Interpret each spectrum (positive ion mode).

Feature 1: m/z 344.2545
{"peaks": [[86.0601, 22, "C4H8NO+"], [100.0393, 14, "C4H6NO2+"], [100.0757, 27, "C5H10NO+"], [100.1121, 67, "C6H14N+"], [114.0914, 26, "C6H12NO+"], [182.1176, 35, "C10H16NO2+"], [209.1649, 21, "C12H21N2O+"], [210.1491, 14, "C12H20NO2+"], [327.1918, 16], [344.2546, 100, "precursor"]]}
Ion C17H34N3O4+, likely [M+H]+ of C17H33N3O4; structure open. Confidence 0.90. Elutes at 0.7 min.

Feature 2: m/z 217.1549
{"peaks": [[100.0393, 19, "C4H6NO2+"], [100.1121, 100, "C6H14N+"], [117.1386, 59, "C6H17N2+"], [128.0706, 13, "C6H10NO2+ (C4H11NO lost)"], [182.0812, 28], [182.1175, 14, "C10H16NO2+ (H2O + NH3 lost)"], [199.1440, 21, "C10H19N2O2+ (H2O lost)"], [200.0916, 21], [200.1280, 15, "C10H18NO3+ (NH3 lost)"], [217.1544, 83, "precursor"]]}
Ion C10H21N2O3+, likely [M+H]+ of C10H20N2O3; structure open. Class: Fatty Acyls. Confidence 0.96. Elutes at 1.1 min.
Candidates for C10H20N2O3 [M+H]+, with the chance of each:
  4-(6-aminohexylamino)-4-oxobutanoic acid, NCCCCCCNC(=O)CCC(=O)O (in silico), p=0.17
  not listed, p=0.83

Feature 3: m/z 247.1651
{"peaks": [[85.0650, 32, "C5H9O+"], [100.0758, 20, "C5H10NO+"], [100.1122, 17, "C6H14N+"], [102.0914, 18, "C5H12NO+"], [111.0441, 18, "C6H7O2+"], [128.0707, 46, "C6H10NO2+"], [212.1284, 100, "C11H18NO3+ (H2O + NH3 lost)"], [229.1550, 18, "C11H21N2O3+ (H2O lost)"], [230.1392, 28, "C11H20NO4+ (NH3 lost)"], [247.1662, 16, "precursor"]]}
Composition C11H23N2O4+; not identified further. Confidence 1.00. Elutes at 1.3 min.

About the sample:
Source given for the study: environmental samples
Acquired on: Q Exactive
Study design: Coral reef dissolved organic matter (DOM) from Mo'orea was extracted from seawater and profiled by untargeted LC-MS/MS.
Material: seawater DOM (PPL extract)
Setting: coral reef, Mo'orea
Method: Q Exactive LC-MS/MS, PPL extract
Project: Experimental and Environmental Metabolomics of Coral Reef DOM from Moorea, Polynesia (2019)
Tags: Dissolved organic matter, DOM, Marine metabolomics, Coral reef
